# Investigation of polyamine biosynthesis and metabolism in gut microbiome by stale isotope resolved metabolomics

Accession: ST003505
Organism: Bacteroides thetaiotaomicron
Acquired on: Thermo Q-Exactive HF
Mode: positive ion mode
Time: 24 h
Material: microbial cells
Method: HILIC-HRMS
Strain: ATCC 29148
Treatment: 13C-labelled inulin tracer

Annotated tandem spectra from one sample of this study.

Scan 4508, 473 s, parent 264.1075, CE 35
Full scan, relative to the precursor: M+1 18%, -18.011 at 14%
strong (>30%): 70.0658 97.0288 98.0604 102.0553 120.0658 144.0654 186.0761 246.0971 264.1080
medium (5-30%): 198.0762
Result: The ion is C10H18NO7+.
Annotated peaks: 70.0658 = C4H8N+ loss of C6H10O7 | 97.0288 = C5H5O2+ loss of C5H13NO5 | 98.0604 = C5H8NO+ loss of C5H10O6 | 102.0553 = C4H8NO2+ loss of C6H10O5 | 120.0658 = C4H10NO3+ loss of C6H8O4 | 144.0654 = C6H10NO3+ loss of C4H8O4 | 186.0761 = C8H12NO4+ loss of C2H6O3 | 198.0762 = C9H12NO4+ loss of CH6O3 | 246.0971 = C10H16NO6+ loss of H2O | 264.1080 = precursor

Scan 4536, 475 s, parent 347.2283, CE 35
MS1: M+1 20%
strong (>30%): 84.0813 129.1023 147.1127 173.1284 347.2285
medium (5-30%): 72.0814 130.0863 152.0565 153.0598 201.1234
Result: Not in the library, but it fragments like H-Lys-Leu-OH (CC(C)CC(NC(=O)C(N)CCCCN)C(=O)O) offset by +87.0320 = +C3H5NO2. 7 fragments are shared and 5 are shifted. So [M+H]+ of C15H30N4O5. The scaffold is a hypothesis.
Annotated peaks: 84.0813 = C5H10N+ | 129.1023 = C6H13N2O+ | 130.0863 = C6H12NO2+ | 147.1127 = C6H15N2O2+ | 173.1284 = C8H17N2O2+ loss of C7H14N2O3 | 347.2285 = precursor

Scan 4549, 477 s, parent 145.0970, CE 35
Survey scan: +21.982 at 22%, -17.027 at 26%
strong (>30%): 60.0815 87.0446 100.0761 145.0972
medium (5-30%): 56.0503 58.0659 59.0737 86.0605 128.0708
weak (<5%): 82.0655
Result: The ion is C6H13N2O2+.
Annotated peaks: 56.0503 = C3H6N+ loss of C3H7NO2 | 58.0659 = C3H8N+ loss of C3H5NO2 | 60.0815 = C3H10N+ loss of C3H3NO2 | 82.0655 = C5H8N+ loss of CH5NO2 | 86.0605 = C4H8NO+ loss of C2H5NO | 87.0446 = C4H7O2+ loss of C2H6N2 | 100.0761 = C5H10NO+ loss of CH3NO | 128.0708 = C6H10NO2+ loss of NH3 | 145.0972 = precursor

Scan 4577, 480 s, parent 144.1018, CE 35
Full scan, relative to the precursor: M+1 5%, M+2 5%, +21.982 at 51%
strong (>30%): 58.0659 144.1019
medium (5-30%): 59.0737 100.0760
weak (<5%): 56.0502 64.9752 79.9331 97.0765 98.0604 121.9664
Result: The ion is C7H14NO2+.
Annotated peaks: 56.0502 = C3H6N+ loss of C4H8O2 | 58.0659 = C3H8N+ loss of C4H6O2 | 98.0604 = C5H8NO+ loss of C2H6O | 100.0760 = C5H10NO+ loss of C2H4O | 144.1019 = precursor
Structure candidates for C7H14NO2 [M]+, most likely first: 14% (2-ethenoxy-2-oxoethyl)-trimethylazanium, C=COC(=O)C[N+](C)(C)C | 10% trimethyl-(2-oxooxolan-3-yl)azanium, C[N+](C)(C)C1CCOC1=O | 10% CC(=O)C(=O)C[N+](C)(C)C (in silico) | 66% not listed

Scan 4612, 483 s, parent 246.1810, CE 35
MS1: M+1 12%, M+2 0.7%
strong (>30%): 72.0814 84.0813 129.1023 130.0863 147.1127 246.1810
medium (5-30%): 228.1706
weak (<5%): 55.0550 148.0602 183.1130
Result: The ion is C11H24N3O3+. Class: Carboxylic acids and derivatives.
Annotated peaks: 72.0814 = C4H10N+ loss of C7H14N2O3 | 84.0813 = C5H10N+ loss of C6H14N2O3 | 129.1023 = C6H13N2O+ loss of C5H11NO2 | 130.0863 = C6H12NO2+ loss of C5H12N2O | 147.1127 = C6H15N2O2+ loss of C5H9NO | 183.1130 = C9H15N2O2+ loss of C2H9NO | 228.1706 = C11H22N3O2+ loss of H2O | 246.1810 = precursor

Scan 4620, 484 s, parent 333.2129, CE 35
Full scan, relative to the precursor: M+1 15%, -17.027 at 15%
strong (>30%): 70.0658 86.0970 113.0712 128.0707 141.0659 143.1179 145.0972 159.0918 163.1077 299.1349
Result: Ion C14H29N4O5+, likely [M+H]+ of C14H28N4O5; structure open.
Annotated peaks: 70.0658 = C4H8N+ | 86.0970 = C5H12N+ | 113.0712 = C5H9N2O+ | 128.0707 = C6H10NO2+ | 141.0659 = C6H9N2O2+ loss of C8H20N2O3 | 143.1179 = C7H15N2O+ loss of C7H14N2O4 | 145.0972 = C6H13N2O2+ loss of C8H16N2O3 | 159.0918 = C10H11N2+ loss of C4H18N2O5 | 163.1077 = C6H15N2O3+ loss of C8H14N2O2

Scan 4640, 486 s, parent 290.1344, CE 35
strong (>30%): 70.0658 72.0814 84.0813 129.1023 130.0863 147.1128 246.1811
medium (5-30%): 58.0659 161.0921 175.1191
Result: Ion C11H20N3O6+, likely [M+H]+ of C11H19N3O6; structure open.
Annotated peaks: 58.0659 = C3H8N+ | 70.0658 = C4H8N+ | 72.0814 = C4H10N+ | 84.0813 = C5H10N+ | 129.1023 = C6H13N2O+ loss of C5H7NO5 | 130.0863 = C6H12NO2+ loss of C5H8N2O4 | 147.1128 = C6H15N2O2+ loss of C5H5NO4 | 161.0921 = C6H13N2O3+ loss of C5H7NO3

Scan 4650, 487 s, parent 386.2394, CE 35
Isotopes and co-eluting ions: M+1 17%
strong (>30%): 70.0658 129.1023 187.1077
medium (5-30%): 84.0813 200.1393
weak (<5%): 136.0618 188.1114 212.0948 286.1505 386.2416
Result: Ion C17H32N5O5+, likely [M+H]+ of C17H31N5O5; structure open. Class: Polypeptides.
Annotated peaks: 70.0658 = C4H8N+ | 84.0813 = C5H10N+ | 129.1023 = C6H13N2O+ | 187.1077 = C8H15N2O3+ loss of C9H17N3O2 | 200.1393 = C9H18N3O2+ loss of C8H14N2O3 | 386.2416 = precursor
Structure candidates for C17H31N5O5 [M+H]+, most likely first: 14% CC(NC(=O)C1CCCN1C(=O)C(C)NC(=O)C(N)CCCCN)C(=O)O (in silico) | 3% CC(N)C(=O)NC(CCCCN)C(=O)N1CCCC1C(=O)NC(C)C(=O)O (in silico) | 83% not listed

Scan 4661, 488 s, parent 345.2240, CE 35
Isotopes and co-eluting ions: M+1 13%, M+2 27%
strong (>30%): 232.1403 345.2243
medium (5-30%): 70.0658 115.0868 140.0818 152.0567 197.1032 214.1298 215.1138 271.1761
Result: The ion is C14H29N6O4+. Class: Polypeptides.
Annotated peaks: 70.0658 = C4H8N+ | 115.0868 = C5H11N2O+ | 140.0818 = C6H10N3O+ | 152.0567 = C5H6N5O+ loss of C9H23NO3 | 197.1032 = C8H13N4O2+ loss of C6H16N2O2 | 214.1298 = C8H16N5O2+ loss of C6H13NO2 | 215.1138 = C8H15N4O3+ loss of C6H14N2O | 232.1403 = C8H18N5O3+ loss of C6H11NO | 271.1761 = C12H23N4O3+ loss of C2H6N2O | 345.2243 = precursor

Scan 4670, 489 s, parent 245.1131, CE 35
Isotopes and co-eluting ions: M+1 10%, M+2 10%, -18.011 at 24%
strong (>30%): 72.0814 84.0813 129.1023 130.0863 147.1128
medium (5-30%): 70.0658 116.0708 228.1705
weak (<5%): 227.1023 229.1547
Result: Ion C10H17N2O5+, likely [M+H]+ of C10H16N2O5; structure open.
Annotated peaks: 70.0658 = C4H8N+ loss of C6H9NO5 | 72.0814 = C4H10N+ loss of C6H7NO5 | 84.0813 = C5H10N+ loss of C5H7NO5 | 116.0708 = C5H10NO2+ loss of C5H7NO3 | 129.1023 = C6H13N2O+ loss of C4H4O4 | 130.0863 = C6H12NO2+ loss of C4H5NO3 | 147.1128 = C6H15N2O2+ loss of C4H2O3 | 227.1023 = C10H15N2O4+ loss of H2O
Structure candidates for C10H16N2O5 [M+H]+, most likely first: 6% Prolylglutamic acid, O=C(O)CCC(NC(=O)C1CCCN1)C(=O)O | 4% 6-amino-2-[[(Z)-3-carboxyprop-2-enoyl]amino]hexanoic acid, NCCCCC(NC(=O)C=CC(=O)O)C(=O)O | 90% not listed

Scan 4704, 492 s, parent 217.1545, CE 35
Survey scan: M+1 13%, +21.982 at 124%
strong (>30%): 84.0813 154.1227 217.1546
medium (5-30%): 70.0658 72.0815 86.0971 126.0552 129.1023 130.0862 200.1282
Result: Ion C10H21N2O3+, likely [M+H]+ of C10H20N2O3; structure open. Class: Carboxylic acids and derivatives.
Annotated peaks: 70.0658 = C4H8N+ loss of C6H13NO3 | 72.0815 = C4H10N+ loss of C6H11NO3 | 84.0813 = C5H10N+ loss of C5H11NO3 | 86.0971 = C5H12N+ loss of C5H9NO3 | 129.1023 = C6H13N2O+ loss of C4H8O2 | 130.0862 = C6H12NO2+ loss of C4H9NO | 154.1227 = C9H16NO+ loss of CH5NO2 | 200.1282 = C10H18NO3+ loss of NH3 | 217.1546 = precursor

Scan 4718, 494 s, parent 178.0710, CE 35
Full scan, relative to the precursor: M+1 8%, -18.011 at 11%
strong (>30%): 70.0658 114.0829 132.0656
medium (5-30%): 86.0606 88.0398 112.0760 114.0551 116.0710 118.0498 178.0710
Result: Ion C6H12NO5+, likely [M+H]+ of C6H11NO5; structure open. Class: Carboxylic acids and derivatives.
Annotated peaks: 70.0658 = C4H8N+ loss of C2H4O5 | 86.0606 = C4H8NO+ loss of C2H4O4 | 88.0398 = C3H6NO2+ loss of C3H6O3 | 114.0551 = C5H8NO2+ loss of CH2O2 + H2O | 116.0710 = C5H10NO2+ loss of CH2O3 | 118.0498 = C4H8NO3+ loss of C2H4O2 | 132.0656 = C5H10NO3+ loss of CH2O2 | 178.0710 = precursor
Structure candidates for C6H11NO5 [M+H]+, most likely first: 13% 2-(carboxymethylamino)-3-hydroxybutanoic acid, CC(O)C(NCC(=O)O)C(=O)O | 4% N-(2-hydroxyethyl)iminodiacetic acid, O=C(O)CN(CCO)CC(=O)O | 3% CC(NC(CO)C(=O)O)C(=O)O (in silico) | 80% not listed

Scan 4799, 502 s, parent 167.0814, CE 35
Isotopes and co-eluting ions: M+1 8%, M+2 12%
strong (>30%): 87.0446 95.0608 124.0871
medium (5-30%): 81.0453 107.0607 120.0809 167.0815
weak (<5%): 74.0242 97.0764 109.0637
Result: The ion is C8H11N2O2+. May be an in-source fragment.
Annotated peaks: 81.0453 = C4H5N2+ loss of C4H6O2 | 87.0446 = C4H7O2+ loss of C4H4N2 | 95.0608 = C5H7N2+ loss of C3H4O2 | 107.0607 = C6H7N2+ loss of C2H4O2 | 167.0815 = precursor

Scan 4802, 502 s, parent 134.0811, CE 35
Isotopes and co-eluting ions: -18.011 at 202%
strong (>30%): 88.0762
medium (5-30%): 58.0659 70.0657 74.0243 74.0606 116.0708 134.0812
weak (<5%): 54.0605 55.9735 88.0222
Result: Ion C5H12NO3+, likely [M+H]+ of C5H11NO3; structure open. Class: Carboxylic acids and derivatives.
Annotated peaks: 58.0659 = C3H8N+ loss of C2H4O3 | 70.0657 = C4H8N+ loss of CH2O2 + H2O | 74.0243 = C2H4NO2+ loss of C3H8O | 74.0606 = C3H8NO+ loss of C2H4O2 | 88.0762 = C4H10NO+ loss of CH2O2 | 116.0708 = C5H10NO2+ loss of H2O | 134.0812 = precursor

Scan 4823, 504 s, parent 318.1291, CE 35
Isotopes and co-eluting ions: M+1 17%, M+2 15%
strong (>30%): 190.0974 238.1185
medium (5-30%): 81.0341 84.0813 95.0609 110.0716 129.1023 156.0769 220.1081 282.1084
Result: Ion C12H20N3O7+, likely [M+H]+ of C12H19N3O7; structure open. Class: Carboxylic acids and derivatives.
Annotated peaks: 81.0341 = C5H5O+ | 84.0813 = C5H10N+ | 95.0609 = C5H7N2+ | 110.0716 = C5H8N3+ | 129.1023 = C6H13N2O+ loss of C6H7NO6 | 156.0769 = C6H10N3O2+ loss of C6H10O5 | 190.0974 = C10H12N3O+ loss of C2H8O6 | 220.1081 = C11H14N3O2+ loss of CH6O5 | 238.1185 = C11H16N3O3+ loss of CH4O4 | 282.1084 = C12H16N3O5+ loss of 2 H2O
Structure candidates for C12H19N3O7 [M+H]+, most likely first: 20% <small>D</small>-Fructose-<small>L</small>-histidine, O=C(O)C(Cc1cnc[nH]1)NCC(=O)C(O)C(O)C(O)CO | 12% N-(1-Deoxy-1-fructosyl)histidine, O=C(O)C(Cc1c[nH]cn1)NCC1(O)OC(CO)C(O)C1O | 5% O=C(O)C(Cc1cnc[nH]1)NCC1(O)OCC(O)C(O)C1O | 63% not listed

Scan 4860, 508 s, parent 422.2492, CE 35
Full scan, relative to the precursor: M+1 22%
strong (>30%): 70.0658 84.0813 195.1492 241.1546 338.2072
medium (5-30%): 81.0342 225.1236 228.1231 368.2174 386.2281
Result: Ion C18H36N3O8+, likely [M+H]+ of C18H35N3O8; structure open. Class: Carboxylic acids and derivatives.
Annotated peaks: 70.0658 = C4H8N+ | 81.0342 = C5H5O+ | 84.0813 = C5H10N+ | 195.1492 = C11H19N2O+ | 225.1236 = C11H17N2O3+ loss of C7H19NO5 | 228.1231 = C11H18NO4+ loss of C7H18N2O4 | 241.1546 = C12H21N2O3+ loss of C6H15NO5 | 338.2072 = C17H28N3O4+ loss of CH8O4

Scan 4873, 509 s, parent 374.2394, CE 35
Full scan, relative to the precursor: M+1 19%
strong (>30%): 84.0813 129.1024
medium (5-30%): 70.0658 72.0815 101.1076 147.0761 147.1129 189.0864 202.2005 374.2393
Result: Ion C16H32N5O5+, likely [M+H]+ of C16H31N5O5; structure open. Class: Polypeptides.
Annotated peaks: 70.0658 = C4H8N+ | 72.0815 = C4H10N+ | 84.0813 = C5H10N+ | 101.1076 = C5H13N2+ | 129.1024 = C6H13N2O+ | 147.0761 = C5H11N2O3+ | 147.1129 = C6H15N2O2+ | 374.2393 = precursor

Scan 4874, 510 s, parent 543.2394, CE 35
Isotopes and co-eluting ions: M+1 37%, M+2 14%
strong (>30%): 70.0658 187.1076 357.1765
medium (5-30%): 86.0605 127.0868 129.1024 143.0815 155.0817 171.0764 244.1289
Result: Ion C22H35N6O10+, likely [M+H]+ of C22H34N6O10; structure open.
Annotated peaks: 70.0658 = C4H8N+ | 86.0605 = C4H8NO+ | 127.0868 = C6H11N2O+ | 129.1024 = C6H13N2O+ | 143.0815 = C6H11N2O2+ | 155.0817 = C7H11N2O2+ | 171.0764 = C7H11N2O3+ | 187.1076 = C8H15N2O3+ | 244.1289 = C10H18N3O4+
Structure candidates for C22H34N6O10 [M+H]+, most likely first: 19% CC(NC(=O)C1CCCN1C(=O)CNC(=O)C1CC(O)CN1C(=O)C(CCC(=O)O)NC(=O)CN)C(=O)O (in silico) | 81% not listed

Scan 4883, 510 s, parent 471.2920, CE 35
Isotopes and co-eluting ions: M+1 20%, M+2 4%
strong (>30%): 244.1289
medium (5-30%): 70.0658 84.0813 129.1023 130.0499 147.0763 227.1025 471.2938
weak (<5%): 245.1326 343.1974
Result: The ion is C21H39N6O6+. Class: Carboxylic acids and derivatives.
Annotated peaks: 70.0658 = C4H8N+ | 84.0813 = C5H10N+ | 129.1023 = C6H13N2O+ | 130.0499 = C5H8NO3+ | 147.0763 = C5H11N2O3+ | 227.1025 = C10H15N2O4+ | 244.1289 = C10H18N3O4+ | 471.2938 = precursor

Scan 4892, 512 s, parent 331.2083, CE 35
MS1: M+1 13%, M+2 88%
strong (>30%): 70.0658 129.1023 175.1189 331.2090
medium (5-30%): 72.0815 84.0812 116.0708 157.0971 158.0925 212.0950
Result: Level 3: related to the [M+H]+ ion of Valylarginine, CC(C)C(N)C(=O)NC(CCCN=C(N)N)C(=O)O, with +C2H3NO (+57.0215 Da). (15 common, 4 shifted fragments) So [M+H]+ of C13H26N6O4. Treat the relationship as a lead only.
Annotated peaks: 70.0658 = C4H8N+ | 72.0815 = C4H10N+ | 84.0812 = C5H10N+ | 116.0708 = C5H10NO2+ | 129.1023 = C6H13N2O+ | 158.0925 = C6H12N3O2+ loss of C7H15N3O2 | 175.1189 = C6H15N4O2+ loss of C7H12N2O2 | 331.2090 = precursor

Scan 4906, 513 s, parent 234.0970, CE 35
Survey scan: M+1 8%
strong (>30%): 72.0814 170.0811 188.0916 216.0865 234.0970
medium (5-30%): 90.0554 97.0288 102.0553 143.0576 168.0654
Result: The ion is C9H16NO6+. Class: Carboxylic acids and derivatives.
Annotated peaks: 72.0814 = C4H10N+ loss of C5H6O6 | 90.0554 = C3H8NO2+ loss of C6H8O4 | 97.0288 = C5H5O2+ loss of C4H11NO4 | 102.0553 = C4H8NO2+ loss of C5H8O4 | 168.0654 = C8H10NO3+ loss of CH6O3 | 170.0811 = C8H12NO3+ loss of CH2O2 + H2O | 188.0916 = C8H14NO4+ loss of CH2O2 | 216.0865 = C9H14NO5+ loss of H2O | 234.0970 = precursor

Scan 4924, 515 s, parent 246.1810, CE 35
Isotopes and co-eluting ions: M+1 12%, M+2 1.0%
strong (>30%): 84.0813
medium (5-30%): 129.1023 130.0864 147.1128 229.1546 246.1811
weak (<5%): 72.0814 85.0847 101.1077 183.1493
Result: Ion C11H24N3O3+, likely [M+H]+ of C11H23N3O3; structure open. Class: Carboxylic acids and derivatives.
Annotated peaks: 84.0813 = C5H10N+ loss of C6H14N2O3 | 101.1077 = C5H13N2+ loss of C6H11NO3 | 129.1023 = C6H13N2O+ loss of C5H11NO2 | 130.0864 = C6H12NO2+ loss of C5H12N2O | 147.1128 = C6H15N2O2+ loss of C5H9NO | 229.1546 = C11H21N2O3+ loss of NH3 | 246.1811 = precursor
Structure candidates for C11H23N3O3 [M+H]+, most likely first: 30% Lysylvaline, CC(C)C(NC(=O)C(N)CCCCN)C(=O)O | 5% Valyllysine, CC(C)C(N)C(=O)NC(CCCCN)C(=O)O | 65% not listed

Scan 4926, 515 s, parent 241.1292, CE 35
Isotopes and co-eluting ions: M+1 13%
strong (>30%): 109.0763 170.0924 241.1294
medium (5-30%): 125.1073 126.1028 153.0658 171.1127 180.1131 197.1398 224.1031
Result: Level 3: C10H16N4O3 | [M+H]+ | Anserine or isomer | Cn1cncc1CC(N=C(O)CCN)C(=O)O.
Annotated peaks: 109.0763 = C6H9N2+ loss of C4H8N2O3 | 126.1028 = C6H12N3+ loss of C4H5NO3 | 153.0658 = C7H9N2O2+ loss of C3H8N2O | 170.0924 = C7H12N3O2+ loss of C3H5NO | 180.1131 = C9H14N3O+ loss of CH3NO2 | 197.1398 = C9H17N4O+ loss of CO2 | 224.1031 = C10H14N3O3+ loss of NH3 | 241.1294 = precursor

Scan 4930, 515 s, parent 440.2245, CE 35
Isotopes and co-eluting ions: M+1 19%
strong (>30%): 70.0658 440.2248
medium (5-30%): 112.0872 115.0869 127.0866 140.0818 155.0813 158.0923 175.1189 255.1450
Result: Ion C18H30N7O6+, likely [M+H]+ of C18H29N7O6; structure open. Class: Polypeptides.
Annotated peaks: 70.0658 = C4H8N+ | 112.0872 = C5H10N3+ | 115.0869 = C5H11N2O+ | 127.0866 = C6H11N2O+ | 140.0818 = C6H10N3O+ | 155.0813 = C7H11N2O2+ | 158.0923 = C6H12N3O2+ | 175.1189 = C6H15N4O2+ | 255.1450 = C11H19N4O3+ loss of C7H11N3O3 | 440.2248 = precursor
Structure candidates for C18H29N7O6 [M+H]+, most likely first: 11% N=C(N)NCCCC(NC(=O)C1CCCN1C(=O)CNC(=O)C1CCC(=O)N1)C(=O)O (in silico) | 89% not listed

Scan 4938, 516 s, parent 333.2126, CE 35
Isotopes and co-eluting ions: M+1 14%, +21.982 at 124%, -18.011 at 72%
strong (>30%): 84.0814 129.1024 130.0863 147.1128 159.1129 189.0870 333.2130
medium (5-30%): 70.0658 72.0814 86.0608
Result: Ion C14H29N4O5+, likely [M+H]+ of C14H28N4O5; structure open. Class: Polypeptides.
Annotated peaks: 70.0658 = C4H8N+ | 72.0814 = C4H10N+ | 84.0814 = C5H10N+ | 86.0608 = C4H8NO+ | 129.1024 = C6H13N2O+ | 130.0863 = C6H12NO2+ | 147.1128 = C6H15N2O2+ loss of C8H14N2O3 | 159.1129 = C7H15N2O2+ loss of C7H14N2O3 | 189.0870 = C7H13N2O4+ loss of C7H16N2O | 333.2130 = precursor

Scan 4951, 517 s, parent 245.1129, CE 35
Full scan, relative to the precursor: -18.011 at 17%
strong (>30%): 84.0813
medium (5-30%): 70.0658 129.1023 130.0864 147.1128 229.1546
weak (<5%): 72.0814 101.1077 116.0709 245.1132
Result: Ion C10H17N2O5+, likely [M+H]+ of C10H16N2O5; structure open. Class: Carboxylic acids and derivatives.
Annotated peaks: 70.0658 = C4H8N+ loss of C6H9NO5 | 84.0813 = C5H10N+ loss of C5H7NO5 | 129.1023 = C6H13N2O+ loss of C4H4O4 | 130.0864 = C6H12NO2+ loss of C4H5NO3 | 147.1128 = C6H15N2O2+ loss of C4H2O3 | 245.1132 = precursor
Structure candidates for C10H16N2O5 [M+H]+, most likely first: 6% Prolylglutamic acid, O=C(O)CCC(NC(=O)C1CCCN1)C(=O)O | 4% 6-amino-2-[[(Z)-3-carboxyprop-2-enoyl]amino]hexanoic acid, NCCCCC(NC(=O)C=CC(=O)O)C(=O)O | 90% not listed

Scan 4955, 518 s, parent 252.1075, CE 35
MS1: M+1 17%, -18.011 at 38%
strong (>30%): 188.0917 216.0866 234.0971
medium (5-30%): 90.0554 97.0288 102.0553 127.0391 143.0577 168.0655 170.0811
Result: Ion C9H18NO7+, likely [M+H]+ of C9H17NO7; structure open. Class: Carboxylic acids and derivatives.
Annotated peaks: 90.0554 = C3H8NO2+ loss of C6H10O5 | 97.0288 = C5H5O2+ loss of C4H13NO5 | 102.0553 = C4H8NO2+ loss of C5H10O5 | 127.0391 = C6H7O3+ loss of C3H11NO4 | 168.0655 = C8H10NO3+ loss of CH8O4 | 170.0811 = C8H12NO3+ loss of CH6O4 | 188.0917 = C8H14NO4+ loss of CH2O2 + H2O | 216.0866 = C9H14NO5+ loss of 2 H2O | 234.0971 = C9H16NO6+ loss of H2O
Structure candidates for C9H17NO7 [M+H]+, most likely first: 17% N-(1-Deoxy-1-fructosyl)alanine, CC(NCC1(O)OC(CO)C(O)C1O)C(=O)O | 11% N-(1-deoxy-fructopyranos-1-yl)-alanine betaine, CC(NCC1(O)OCC(O)C(O)C1O)C(=O)O | 6% CC(NCC(=O)C(O)C(O)C(O)CO)C(=O)O | 4% CC(NC(C=O)C(O)C(O)C(O)CO)C(=O)O | 4% CC(NC1(CO)OCC(O)C(O)C1O)C(=O)O | 58% not listed

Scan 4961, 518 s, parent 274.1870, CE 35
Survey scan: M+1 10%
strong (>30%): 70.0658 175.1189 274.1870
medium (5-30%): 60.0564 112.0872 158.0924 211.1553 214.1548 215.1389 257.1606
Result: The ion is C11H24N5O3+. Class: Carboxylic acids and derivatives.
Annotated peaks: 70.0658 = C4H8N+ | 112.0872 = C5H10N3+ loss of C6H14N2O3 | 158.0924 = C6H12N3O2+ loss of C5H12N2O | 175.1189 = C6H15N4O2+ loss of C5H9NO | 211.1553 = C10H19N4O+ loss of CH5NO2 | 214.1548 = C10H20N3O2+ loss of CH4N2O | 215.1389 = C10H19N2O3+ loss of CH5N3 | 257.1606 = C11H21N4O3+ loss of NH3 | 274.1870 = precursor

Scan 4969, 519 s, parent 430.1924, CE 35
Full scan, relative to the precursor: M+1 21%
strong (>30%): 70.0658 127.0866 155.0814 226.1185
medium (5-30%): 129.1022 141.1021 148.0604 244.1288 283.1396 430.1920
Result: Ion C17H28N5O8+, likely [M+H]+ of C17H27N5O8; structure open. Class: Polypeptides.
Annotated peaks: 70.0658 = C4H8N+ | 127.0866 = C6H11N2O+ | 129.1022 = C6H13N2O+ | 141.1021 = C7H13N2O+ | 148.0604 = C5H10NO4+ | 155.0814 = C7H11N2O2+ | 226.1185 = C10H16N3O3+ | 244.1288 = C10H18N3O4+ loss of C7H10N2O4 | 283.1396 = C11H23O8+ loss of C6H5N5 | 430.1920 = precursor
Structure candidates for C17H27N5O8 [M+H]+, most likely first: 22% CC(NC(=O)C1CCCN1C(=O)CN)C(=O)NCC(=O)NC(CCC(=O)O)C(=O)O (in silico) | 78% not listed

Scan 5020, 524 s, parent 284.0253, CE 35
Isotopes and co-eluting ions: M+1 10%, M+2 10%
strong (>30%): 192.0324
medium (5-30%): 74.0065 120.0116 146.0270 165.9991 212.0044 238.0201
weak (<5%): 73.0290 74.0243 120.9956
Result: Ion C8H14NO6S2+, likely [M+H]+ of C8H13NO6S2; structure open. Class: Carboxylic acids and derivatives.
Annotated peaks: 73.0290 = C3H5O2+ | 74.0065 = C2H4NS+ | 74.0243 = C2H4NO2+ | 120.0116 = C3H6NO2S+ loss of C5H8O4S | 120.9956 = C3H5O3S+ loss of C5H9NO3S | 146.0270 = C5H8NO2S+ loss of C3H6O4S | 165.9991 = C4H8NO2S2+ loss of C4H6O4 | 192.0324 = C6H10NO4S+ loss of C2H4O2S | 212.0044 = C5H10NO4S2+ loss of C3H4O2 | 238.0201 = C7H12NO4S2+ loss of CH2O2
Structure candidates for C8H13NO6S2 [M+H]+, most likely first: 12% CC(O)C(=O)NC(CSSCC(=O)O)C(=O)O (in silico) | 88% not listed
